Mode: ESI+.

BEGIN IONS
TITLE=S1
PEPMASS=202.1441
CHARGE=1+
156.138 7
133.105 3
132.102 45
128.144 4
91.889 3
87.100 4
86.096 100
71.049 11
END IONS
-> Ion C10H20NO3+, likely [M+H]+ of C10H19NO3; structure open. Likely class: Carboxylic acids and derivatives. Elutes at 3.3 min.
Fragment ions: m/z 156.138 C9H18NO+ (CH2O2 lost); m/z 132.102 C6H14NO2+ (C4H6O lost); m/z 128.144 C8H18N+ (C2H2O3 lost); m/z 86.096 C5H12N+ (C5H8O3 lost); m/z 71.049 C4H7O+ (C6H13NO2 lost)

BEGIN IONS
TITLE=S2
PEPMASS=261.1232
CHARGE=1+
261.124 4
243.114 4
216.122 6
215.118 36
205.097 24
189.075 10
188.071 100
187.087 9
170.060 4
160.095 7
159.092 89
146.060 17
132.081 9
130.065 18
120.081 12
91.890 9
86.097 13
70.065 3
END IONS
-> Ion C14H17N2O3+, likely [M+H]+ of C14H16N2O3; structure open. Elutes at 3.1 min.
Fragment ions: m/z 261.124 C14H17N2O3+ (precursor); m/z 243.114 C14H15N2O2+ (H2O lost); m/z 215.118 C13H15N2O+ (CH2O2 lost); m/z 205.097 C11H13N2O2+ (C3H4O lost); m/z 188.071 C11H10NO2+ (C3H7NO lost); m/z 187.087 C11H11N2O+ (C3H6O2 lost); m/z 170.060 C11H8NO+ (C3H9NO2 lost); m/z 159.092 C10H11N2+ (C4H6O3 lost); m/z 146.060 C9H8NO+ (C5H9NO2 lost); m/z 132.081 C9H10N+ (C5H7NO3 lost); m/z 130.065 C9H8N+ (C5H9NO3 lost); m/z 120.081 C8H10N+ (C6H7NO3 lost); m/z 86.097 C5H12N+ (C9H5NO3 lost)
Ranked candidates for C14H16N2O3 [M+H]+: 0.12 3-(1H-indol-3-yl)-2-(propanoylamino)propanoic acid, CCC(=O)NC(Cc1c[nH]c2ccccc12)C(=O)O (in silico); 0.88 other

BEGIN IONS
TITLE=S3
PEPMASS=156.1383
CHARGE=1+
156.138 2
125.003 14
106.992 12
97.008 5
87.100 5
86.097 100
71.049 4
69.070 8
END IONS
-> The ion is C9H18NO+. Elutes at 3.1 min.
Fragment ions: m/z 156.138 C9H18NO+ (precursor); m/z 86.097 C5H12N+ (C4H6O lost); m/z 69.070 C5H9+ (C4H9NO lost)
Ranked candidates: 0.23 N-pent-4-enylbutanamide, C=CCCCNC(=O)CCC as [M+H]+; 0.06 N-(4-hydroxypentyl)butanamide, CCCC(=O)NCCCC(C)O as [M+H-H2O]+; 0.04 N-(5-hydroxypentyl)butanamide, CCCC(=O)NCCCCCO as [M+H-H2O]+; 0.67 other

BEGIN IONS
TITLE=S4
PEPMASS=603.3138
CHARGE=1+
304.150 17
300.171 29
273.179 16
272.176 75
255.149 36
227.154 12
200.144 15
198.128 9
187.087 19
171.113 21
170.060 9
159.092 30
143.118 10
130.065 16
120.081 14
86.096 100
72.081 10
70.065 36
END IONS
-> Ion C29H43N6O8+, likely [M+H]+ of C29H42N6O8; structure open. Likely class: Polypeptides. Elutes at 3.0 min.
Fragment ions: m/z 304.150 C12H22N3O6+; m/z 300.171 C17H22N3O2+; m/z 272.176 C16H22N3O+; m/z 255.149 C16H19N2O+; m/z 227.154 C15H19N2+; m/z 200.144 C14H18N+; m/z 198.128 C14H16N+; m/z 187.087 C11H11N2O+; m/z 171.113 C8H15N2O2+; m/z 170.060 C11H8NO+; m/z 159.092 C10H11N2+; m/z 143.118 C7H15N2O+; m/z 130.065 C9H8N+; m/z 120.081 C8H10N+; m/z 86.096 C5H12N+; m/z 72.081 C4H10N+; m/z 70.065 C4H8N+

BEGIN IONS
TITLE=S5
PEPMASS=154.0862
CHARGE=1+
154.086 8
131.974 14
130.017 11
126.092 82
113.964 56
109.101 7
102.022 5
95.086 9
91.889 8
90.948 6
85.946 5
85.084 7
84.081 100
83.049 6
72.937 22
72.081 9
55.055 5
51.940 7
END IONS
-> The ion is C8H12NO2+. Elutes at 3.2 min.
Fragment ions: m/z 154.086 C8H12NO2+ (precursor); m/z 126.092 C7H12NO+ (CO lost); m/z 95.086 C7H11+ (CHNO2 lost); m/z 84.081 C5H10N+ (C3H2O2 lost); m/z 83.049 C5H7O+ (C3H5NO lost); m/z 72.081 C4H10N+ (C4H2O2 lost); m/z 55.055 C4H7+ (C4H5NO2 lost)
Ranked candidates for C8H13NO3 [M+H-H2O]+: 0.32 1-Acetamidocyclopentanecarboxylic acid, CC(=O)NC1(C(=O)O)CCCC1; 0.68 other

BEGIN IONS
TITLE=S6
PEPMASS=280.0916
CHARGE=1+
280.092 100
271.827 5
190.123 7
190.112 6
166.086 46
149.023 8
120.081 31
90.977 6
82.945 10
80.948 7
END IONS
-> No annotation. Elutes at 3.4 min.

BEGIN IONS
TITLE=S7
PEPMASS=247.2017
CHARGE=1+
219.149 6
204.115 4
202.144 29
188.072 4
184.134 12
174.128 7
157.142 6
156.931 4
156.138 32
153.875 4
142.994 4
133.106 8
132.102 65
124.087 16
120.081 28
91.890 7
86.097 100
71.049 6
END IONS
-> Ion C12H27N2O3+, likely [M+NH4]+ of C12H23NO3; structure open. Likely class: Carboxylic acids and derivatives. Elutes at 3.1 min.
Fragment ions: m/z 202.144 C10H20NO3+ (C2H7N lost); m/z 184.134 C10H18NO2+ (C2H9NO lost); m/z 156.138 C9H18NO+ (C3H9NO2 lost); m/z 132.102 C6H14NO2+ (C6H13NO lost); m/z 120.081 C8H10N+ (C4H17NO3 lost); m/z 86.097 C5H12N+ (C7H15NO3 lost); m/z 71.049 C4H7O+ (C8H20N2O2 lost)

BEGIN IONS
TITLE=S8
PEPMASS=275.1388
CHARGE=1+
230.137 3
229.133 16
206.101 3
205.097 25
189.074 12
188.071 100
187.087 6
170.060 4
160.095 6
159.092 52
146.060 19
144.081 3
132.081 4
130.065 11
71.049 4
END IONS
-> The ion is C15H19N2O3+. Likely class: Carboxylic acids and derivatives. Elutes at 3.4 min.
Fragment ions: m/z 229.133 C14H17N2O+ (CH2O2 lost); m/z 205.097 C11H13N2O2+ (C4H6O lost); m/z 188.071 C11H10NO2+ (C4H9NO lost); m/z 187.087 C11H11N2O+ (C4H8O2 lost); m/z 159.092 C10H11N2+ (C5H8O3 lost); m/z 146.060 C9H8NO+ (C6H11NO2 lost); m/z 132.081 C9H10N+ (C6H9NO3 lost); m/z 130.065 C9H8N+ (C6H11NO3 lost); m/z 71.049 C4H7O+

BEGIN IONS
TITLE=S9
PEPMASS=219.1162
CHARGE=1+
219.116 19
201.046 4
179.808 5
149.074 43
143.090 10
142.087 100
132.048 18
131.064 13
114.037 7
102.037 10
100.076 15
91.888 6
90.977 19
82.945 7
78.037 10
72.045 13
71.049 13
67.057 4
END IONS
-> Ion C9H19N2O2S+, likely [M+H]+ of C9H18N2O2S; structure open. Likely class: Carboxylic acids and derivatives. Elutes at 3.1 min.
Fragment ions: m/z 219.116 C9H19N2O2S+ (precursor); m/z 149.074 C5H13N2OS+ (C4H6O lost); m/z 142.087 C7H12NO2+ (C2H7NS lost); m/z 132.048 C5H10NOS+ (C4H9NO lost); m/z 131.064 C5H11N2S+ (C4H8O2 lost); m/z 114.037 C5H8NS+ (C4H11NO2 lost); m/z 102.037 C4H8NS+ (C5H11NO2 lost); m/z 100.076 C5H10NO+ (C4H9NOS lost); m/z 78.037 C2H8NS+ (C7H11NO2 lost); m/z 72.045 C3H6NO+ (C6H13NOS lost); m/z 71.049 C4H7O+ (C5H12N2OS lost)
Ranked candidates for C9H18N2O2S [M+H]+: 0.16 CC(C)C(=O)NCCC(=O)NCCS (in silico); 0.08 N-[3-oxo-3-(2-sulfanylethylamino)propyl]butanamide, CCCC(=O)NCCC(=O)NCCS; 0.76 other

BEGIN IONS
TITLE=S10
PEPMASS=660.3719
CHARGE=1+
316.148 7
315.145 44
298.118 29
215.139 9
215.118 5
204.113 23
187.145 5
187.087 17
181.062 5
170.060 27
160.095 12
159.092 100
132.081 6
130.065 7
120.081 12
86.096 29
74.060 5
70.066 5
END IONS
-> Ion C32H50N7O8+, likely [M+H]+ of C32H49N7O8; structure open. Elutes at 3.2 min.
Fragment ions: m/z 298.118 C16H16N3O3+; m/z 215.139 C10H19N2O3+; m/z 215.118 C13H15N2O+; m/z 204.113 C11H14N3O+; m/z 187.145 C9H19N2O2+; m/z 187.087 C11H11N2O+; m/z 181.062 C8H9N2O3+; m/z 170.060 C11H8NO+; m/z 159.092 C10H11N2+; m/z 132.081 C9H10N+; m/z 130.065 C9H8N+; m/z 120.081 C8H10N+; m/z 86.096 C5H12N+; m/z 74.060 C3H8NO+; m/z 70.066 C4H8N+

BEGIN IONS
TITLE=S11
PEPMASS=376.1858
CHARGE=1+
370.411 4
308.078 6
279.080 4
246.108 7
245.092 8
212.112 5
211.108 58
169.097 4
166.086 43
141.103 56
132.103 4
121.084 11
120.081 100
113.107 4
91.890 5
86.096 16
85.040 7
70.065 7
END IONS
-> Ion C19H26N3O5+, likely [M+H]+ of C19H25N3O5; structure open. Elutes at 3.1 min.
Fragment ions: m/z 246.108 C9H16N3O5+ (C10H10 lost); m/z 245.092 C13H13N2O3+ (C6H13NO2 lost); m/z 211.108 C10H15N2O3+ (C9H11NO2 lost); m/z 169.097 C8H13N2O2+; m/z 166.086 C9H12NO2+; m/z 141.103 C7H13N2O+; m/z 120.081 C8H10N+; m/z 86.096 C5H12N+; m/z 85.040 C3H5N2O+; m/z 70.065 C4H8N+
Ranked candidates for C19H25N3O5 [M+H]+: 0.22 CC(C)CC1NC(=O)C(CC(=O)NC(Cc2ccccc2)C(=O)O)NC1=O (in silico); 0.78 other

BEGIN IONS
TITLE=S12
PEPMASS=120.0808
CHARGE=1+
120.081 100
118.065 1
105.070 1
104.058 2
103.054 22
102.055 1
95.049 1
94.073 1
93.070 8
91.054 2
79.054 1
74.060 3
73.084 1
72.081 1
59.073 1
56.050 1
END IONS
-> The ion is C8H10N+. Co-elutes with S6, which gives this ion as a fragment: possibly formed in the source. Elutes at 3.3 min.
Fragment ions: m/z 120.081 C8H10N+ (precursor); m/z 103.054 C8H7+ (NH3 lost); m/z 93.070 C7H9+ (HCN lost); m/z 91.054 C7H7+ (CH3N lost); m/z 56.050 C3H6N+ (C5H4 lost)

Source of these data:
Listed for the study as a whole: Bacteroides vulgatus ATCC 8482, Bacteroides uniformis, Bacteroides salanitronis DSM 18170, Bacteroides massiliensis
Mass spectrometer: Q Exactive
Preparation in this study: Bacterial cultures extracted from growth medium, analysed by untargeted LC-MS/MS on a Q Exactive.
Sample metadata: material: bacterial culture; strain: Fusobacterium mortiferum; time: 72 h; treatment: no bile acids (control)
Project: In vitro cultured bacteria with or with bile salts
Keywords: Bile acids, Mono-culture
Accession: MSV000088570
